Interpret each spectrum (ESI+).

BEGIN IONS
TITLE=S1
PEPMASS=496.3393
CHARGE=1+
60.081 16 C3H10N+
71.073 5
86.097 46 C5H12N+
104.107 85 C5H14NO+
105.111 5
125.000 25 C2H6O4P+
184.073 100 C5H15NO4P+
185.077 5
478.329 6 C24H49NO6P+ (loss of H2O)
496.340 29 C24H51NO7P+ precursor
END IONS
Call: LPC 16:0, C24H50NO7P, [M+H]+; lysophosphatidylcholine by its class-specific fragments. The spectrum gives chain length, not branching or attachment site. It comes off at 198 s.

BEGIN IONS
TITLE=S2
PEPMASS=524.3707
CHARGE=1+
60.081 15 C3H10N+
71.074 5
86.097 46 C5H12N+
104.107 85 C5H14NO+
125.000 26 C2H6O4P+
184.073 100 C5H15NO4P+
185.077 6
385.272 4 C18H42O6P+
506.360 5 C26H53NO6P+ (loss of H2O)
524.371 25 C26H55NO7P+ precursor
END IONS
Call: Level 3: LPC 18:0 | C26H54NO7P | [M+H]+. Branching and the place of the chain on the backbone are not determined. It comes off at 198 s.

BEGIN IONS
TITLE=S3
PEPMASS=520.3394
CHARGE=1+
60.081 11 C3H10N+
71.074 4
86.097 41 C5H12N+
104.107 52 C5H14NO+
125.000 22 C2H6O4P+
159.065 5 C7H11O4+
184.073 100 C5H15NO4P+
520.339 12 C26H51NO7P+ precursor
END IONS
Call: Lipid: LPC 18:2 (C26H50NO7P, [M+H]+). Double-bond position and branching are not determined. It comes off at 198 s.

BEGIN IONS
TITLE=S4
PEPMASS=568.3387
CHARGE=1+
60.081 12 C3H10N+
71.074 5
86.097 43 C5H12N+
104.107 49 C5H14NO+
125.000 27 C2H6O4P+
184.073 100 C5H15NO4P+
185.077 5
568.339 10 C30H51NO7P+ precursor
END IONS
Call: [M+H]+ of LPC 22:6, C30H50NO7P (rule-based lipid annotation). Double-bond position and branching are not determined. It comes off at 199 s.

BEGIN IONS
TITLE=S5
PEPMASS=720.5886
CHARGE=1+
60.081 6 C3H10N+
86.097 30 C5H12N+
125.000 21 C2H6O4P+
184.073 100 C5H15NO4P+
185.077 6
END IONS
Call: Level 3: PC O-32:0 | C40H82NO7P | [M+H]+. Sum composition; the individual chains are not resolved. It comes off at 200 s.

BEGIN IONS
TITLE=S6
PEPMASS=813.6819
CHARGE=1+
60.081 5 C3H10N+
86.097 29 C5H12N+
125.000 21 C2H6O4P+
184.073 100 C5H15NO4P+
185.077 6
END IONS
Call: SM 42:2;O2, C47H93N2O6P, [M+H]+; sphingomyelin by its class-specific fragments. It comes off at 202 s.

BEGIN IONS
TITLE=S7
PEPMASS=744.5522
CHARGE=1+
60.081 6 C3H10N+
67.055 6 C5H7+
81.070 6 C6H9+
86.097 30 C5H12N+
95.086 5 C7H11+
125.000 20 C2H6O4P+
184.073 100 C5H15NO4P+
603.535 7 C39H71O4+
END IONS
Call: The ion is C41H79NO8P+. Estimated probability 0.99. It comes off at 202 s.

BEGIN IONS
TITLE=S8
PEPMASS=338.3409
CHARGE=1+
55.055 47 C4H7+
57.071 50 C4H9+
67.055 23 C5H7+
69.070 73 C5H9+
71.086 27 C5H11+
81.070 36 C6H9+
83.086 56 C6H11+
93.070 19 C7H9+
95.086 34 C7H11+
97.101 42 C7H13+
100.076 15 C5H10NO+
109.101 19 C8H13+
111.117 17 C8H15+
121.101 16 C9H13+
135.117 18 C10H15+
303.304 19 C22H39+ (loss of H2O + NH3)
321.315 31 C22H41O+ (loss of NH3)
338.341 100 C22H44NO+ precursor
END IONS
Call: C22H43NO, seen as [M+H]+: FA 22:1 amide. The chain is known only by its carbons and double bonds. Compound class: fatty acid amide. It comes off at 202 s.

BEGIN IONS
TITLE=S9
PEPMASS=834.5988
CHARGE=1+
60.081 5 C3H10N+
86.097 28 C5H12N+
125.000 20 C2H6O4P+
184.073 100 C5H15NO4P+
185.077 5
END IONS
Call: Fragments are those of a phosphatidylcholine. Mass fits PC 40:6, C48H84NO8P, as [M+H]+. It comes off at 203 s.

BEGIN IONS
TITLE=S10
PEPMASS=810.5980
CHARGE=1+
60.081 6 C3H10N+
86.097 32 C5H12N+
125.000 22 C2H6O4P+
184.073 100 C5H15NO4P+
185.077 6
END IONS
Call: phosphatidylcholine; PC 38:4; C46H84NO8P; [M+H]+. Only the total of carbons and double bonds is known. It comes off at 204 s.

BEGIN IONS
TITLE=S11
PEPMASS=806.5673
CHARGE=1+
60.081 6 C3H10N+
86.097 32 C5H12N+
125.000 21 C2H6O4P+
184.073 100 C5H15NO4P+
185.077 4
END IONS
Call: [M+H]+ of PC 38:6, C46H80NO8P (rule-based lipid annotation). Sum composition; the individual chains are not resolved. It comes off at 205 s.

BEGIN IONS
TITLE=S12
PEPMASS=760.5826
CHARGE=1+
60.081 6 C3H10N+
86.097 29 C5H12N+
125.000 20 C2H6O4P+
184.073 100 C5H15NO4P+
185.077 6
END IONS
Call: Lipid: PC 34:1 (C42H82NO8P, [M+H]+). Only the total of carbons and double bonds is known. It comes off at 206 s.

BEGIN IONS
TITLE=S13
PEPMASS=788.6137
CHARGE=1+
60.081 6 C3H10N+
86.097 30 C5H12N+
125.000 20 C2H6O4P+
184.073 100 C5H15NO4P+
185.077 6
END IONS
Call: Level 3: PC 36:1 | C44H86NO8P | [M+H]+. It comes off at 207 s.

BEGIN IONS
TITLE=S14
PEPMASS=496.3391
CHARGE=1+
60.081 15 C3H10N+
71.073 5
86.097 47 C5H12N+
104.107 93 C5H14NO+
105.111 4
125.000 29 C2H6O4P+
184.073 100 C5H15NO4P+
185.077 5
478.328 7 C24H49NO6P+ (loss of H2O)
496.339 32 C24H51NO7P+ precursor
END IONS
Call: [M+H]+ of LPC 16:0, C24H50NO7P (rule-based lipid annotation). It comes off at 209 s.

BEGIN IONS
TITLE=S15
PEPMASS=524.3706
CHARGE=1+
57.071 4 C4H9+
60.081 14 C3H10N+
71.074 5
86.097 46 C5H12N+
98.984 5 H4O4P+
104.107 85 C5H14NO+
105.111 4
125.000 29 C2H6O4P+
184.073 100 C5H15NO4P+
185.077 6
341.305 5 C21H41O3+
506.360 4 C26H53NO6P+ (loss of H2O)
524.370 21 C26H55NO7P+ precursor
END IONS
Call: Level 3: LPC 18:0 | C26H54NO7P | [M+H]+. Branching and the place of the chain on the backbone are not determined. It comes off at 209 s.

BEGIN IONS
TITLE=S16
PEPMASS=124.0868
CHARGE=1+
54.035 1 C3H4N+ (loss of C3H6N2)
56.050 2 C3H6N+ (loss of C3H4N2)
59.061 1 C2H7N2+ (loss of C4H3N)
68.050 2 C4H6N+ (loss of C2H4N2)
70.066 1 C4H8N+ (loss of C2H2N2)
80.050 8 C5H6N+ (loss of CH4N2)
81.045 4 C4H5N2+ (loss of C2H5N)
82.053 2
82.066 1 C5H8N+ (loss of CH2N2)
83.061 11 C4H7N2+ (loss of C2H3N)
84.045 2
84.056 1 C3H6N3+ (loss of C3H4)
95.061 1 C5H7N2+ (loss of CH3N)
96.045 2
97.076 2 C5H9N2+ (loss of HCN)
107.061 4 C6H7N2+ (loss of NH3)
122.071 7
124.087 100 C6H10N3+ precursor
END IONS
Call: The ion is C6H10N3+. Likely class: Diazines. Estimated probability 1.00. It comes off at 209 s.

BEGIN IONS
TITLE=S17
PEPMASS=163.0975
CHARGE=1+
54.035 49 C3H4N+
81.045 52 C4H5N2+ (loss of C4H6N2)
82.053 42
83.061 18 C4H7N2+ (loss of C4H4N2)
91.055 13
95.061 18 C5H7N2+ (loss of C3H4N2)
105.070 10
107.061 10 C6H7N2+ (loss of C2H4N2)
120.056 22 C6H6N3+ (loss of C2H5N)
121.064 30 C6H7N3+•
122.071 86 C6H8N3+ (loss of C2H3N)
123.080 33 C6H9N3+•
124.087 17 C6H10N3+ (loss of C2HN)
136.087 21 C7H10N3+ (loss of HCN)
140.082 10
148.087 11
161.082 15
163.098 100 C8H11N4+ precursor
END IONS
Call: The ion is C8H11N4+. Estimated probability 1.00. It comes off at 210 s.

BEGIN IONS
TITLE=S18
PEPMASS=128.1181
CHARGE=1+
55.055 11 C4H7+ (loss of C2H7N3)
57.045 22 C2H5N2+ (loss of C4H9N)
58.066 12 C3H8N+ (loss of C3H6N2)
59.061 37 C2H7N2+ (loss of C4H7N)
68.050 16 C4H6N+ (loss of C2H8N2)
70.066 57 C4H8N+ (loss of C2H6N2)
81.045 9
82.066 47 C5H8N+ (loss of CH6N2)
83.061 13 C4H7N2+ (loss of C2H7N)
84.045 89
84.081 24 C5H10N+ (loss of CH4N2)
85.076 28 C4H9N2+ (loss of C2H5N)
86.060 14
111.092 100 C6H11N2+ (loss of NH3)
112.095 9
126.066 18
126.102 31
128.118 14 C6H14N3+ precursor
END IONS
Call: The ion is C6H14N3+. Estimated probability 0.99. It comes off at 211 s.

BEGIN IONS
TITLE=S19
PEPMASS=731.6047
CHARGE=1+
60.081 6 C3H10N+
86.097 28 C5H12N+
125.000 20 C2H6O4P+
184.073 100 C5H15NO4P+
185.077 4
END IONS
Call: SM 36:1;O2, C41H83N2O6P, [M+H]+; sphingomyelin by its class-specific fragments. It comes off at 211 s.

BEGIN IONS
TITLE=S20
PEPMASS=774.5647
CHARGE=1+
60.081 6 C3H10N+
86.097 30 C5H12N+
125.000 21 C2H6O4P+
184.073 100 C5H15NO4P+
185.077 5
385.273 5
END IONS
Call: The ion is C42H81NO9P+. Likely class: Glycerophospholipids. Estimated probability 0.95. It comes off at 212 s.

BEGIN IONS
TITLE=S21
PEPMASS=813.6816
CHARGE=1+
60.081 6 C3H10N+
86.097 28 C5H12N+
125.000 20 C2H6O4P+
184.073 100 C5H15NO4P+
185.077 6
END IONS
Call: sphingomyelin; SM 42:2;O2; C47H93N2O6P; [M+H]+. It comes off at 212 s.

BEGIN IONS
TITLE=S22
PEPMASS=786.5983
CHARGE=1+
60.081 6 C3H10N+
86.097 30 C5H12N+
125.000 21 C2H6O4P+
184.073 100 C5H15NO4P+
185.077 4
END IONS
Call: Fragments are those of a phosphatidylcholine. Mass fits PC 36:2, C44H84NO8P, as [M+H]+. Only the total of carbons and double bonds is known. It comes off at 213 s.

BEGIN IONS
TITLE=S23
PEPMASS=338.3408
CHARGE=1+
55.055 37 C4H7+
57.071 45 C4H9+
67.055 15 C5H7+
69.070 59 C5H9+
71.086 22 C5H11+
81.070 26 C6H9+
83.086 42 C6H11+
93.070 12 C7H9+
95.086 26 C7H11+
97.101 29 C7H13+
107.086 11 C8H11+
109.101 15 C8H13+
111.117 14 C8H15+
121.101 13 C9H13+
135.117 12 C10H15+
303.305 17 C22H39+ (loss of H2O + NH3)
321.315 29 C22H41O+ (loss of NH3)
338.341 100 C22H44NO+ precursor
END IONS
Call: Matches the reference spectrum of FA 22:1 amide: C22H43NO, ion [M+H]+. Belongs to fatty acid amide. It comes off at 213 s.

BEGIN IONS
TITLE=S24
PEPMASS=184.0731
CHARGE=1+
56.943 8
60.081 14 C3H10N+
71.073 6
72.938 10
86.097 73 C5H12N+ (loss of H3PO4)
98.962 8
98.984 11 H4O4P+ (loss of C5H11N)
113.964 27
114.956 23
115.964 16
116.972 28
117.980 15
118.968 8
125.000 61 C2H6O4P+ (loss of C3H9N)
139.988 10
141.958 7
161.969 6
184.073 100 C5H15NO4P+ precursor
END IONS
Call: The ion is C5H15NO4P+. May be an in-source fragment. Estimated probability 1.00. It comes off at 214 s.

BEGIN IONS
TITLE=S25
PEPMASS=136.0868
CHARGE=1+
54.035 11 C3H4N+ (loss of C4H6N2)
56.050 14 C3H6N+ (loss of C4H4N2)
67.030 9 C3H3N2+ (loss of C4H7N)
68.050 29 C4H6N+ (loss of C3H4N2)
69.045 9 C3H5N2+ (loss of C4H5N)
91.055 13
93.045 18 C5H5N2+ (loss of C2H5N)
94.040 18 C4H4N3+ (loss of C3H6)
95.061 45 C5H7N2+ (loss of C2H3N)
96.056 20 C4H6N3+ (loss of C3H4)
96.069 28
108.056 9 C5H6N3+ (loss of C2H4)
109.076 39 C6H9N2+ (loss of HCN)
110.035 23
110.072 19 C5H8N3+ (loss of C2H2)
119.035 19
134.071 24
136.087 100 C7H10N3+ precursor
END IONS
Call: The ion is C7H10N3+. Estimated probability 0.98. It comes off at 214 s.

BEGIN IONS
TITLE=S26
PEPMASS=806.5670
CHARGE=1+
60.081 5 C3H10N+
86.097 28 C5H12N+
125.000 19 C2H6O4P+
184.073 100 C5H15NO4P+
185.077 4
END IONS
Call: Level 3: PC 38:6 | C46H80NO8P | [M+H]+. It comes off at 215 s.

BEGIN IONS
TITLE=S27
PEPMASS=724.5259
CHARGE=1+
55.055 21 C4H7+
67.055 48 C5H7+
69.070 21 C5H9+
79.055 37 C6H7+
81.070 41 C6H9+
86.097 53 C5H12N+
91.055 43 C7H7+
93.070 34 C7H9+
95.086 33 C7H11+
105.070 24 C8H9+
107.086 15 C8H11+
119.086 21 C9H11+
125.000 23 C2H6O4P+
184.073 100 C5H15NO4P+
361.273 87 C23H37O3+
362.276 18
364.260 37 C18H39NO4P+
666.482 19
END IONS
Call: The ion is C41H75NO7P+. Likely class: Glycerophospholipids. Estimated probability 0.99. It comes off at 216 s.

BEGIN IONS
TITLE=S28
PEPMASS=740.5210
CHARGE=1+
55.055 15 C4H7+
57.071 27 C4H9+
67.055 41 C5H7+
69.070 17 C5H9+
71.086 18 C5H11+
79.055 23 C6H7+
81.070 38 C6H9+
86.097 33 C5H12N+
91.055 31 C7H7+
93.070 21 C7H9+
95.086 33 C7H11+
105.070 17 C8H9+
125.000 17 C2H6O4P+
184.073 100 C5H15NO4P+
313.273 31 C19H37O3+
599.503 72 C39H67O4+
600.507 27
601.518 22 C39H69O4+
END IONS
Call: The ion is C41H75NO8P+. Likely class: Glycerophospholipids. Estimated probability 0.99. It comes off at 217 s.

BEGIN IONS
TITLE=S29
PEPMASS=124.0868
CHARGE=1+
54.035 2 C3H4N+ (loss of C3H6N2)
56.050 1 C3H6N+ (loss of C3H4N2)
59.061 1 C2H7N2+ (loss of C4H3N)
68.050 2 C4H6N+ (loss of C2H4N2)
80.050 5 C5H6N+ (loss of CH4N2)
81.045 4 C4H5N2+ (loss of C2H5N)
82.053 3
82.066 1 C5H8N+ (loss of CH2N2)
83.061 10 C4H7N2+ (loss of C2H3N)
84.045 2
96.045 2
97.076 2 C5H9N2+ (loss of HCN)
107.061 3 C6H7N2+ (loss of NH3)
122.071 8
124.087 100 C6H10N3+ precursor
END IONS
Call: The ion is C6H10N3+. Estimated probability 1.00. It comes off at 220 s.

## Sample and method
Species: Mus musculus
Acquired on: Q Exactive
Sample metadata: material: heart slices; extract: methanol-water (1:1); method: C8 column, positive mode, Q Exactive; latitude and longitude as deposited: 35.19 N, 97.44 W
Project: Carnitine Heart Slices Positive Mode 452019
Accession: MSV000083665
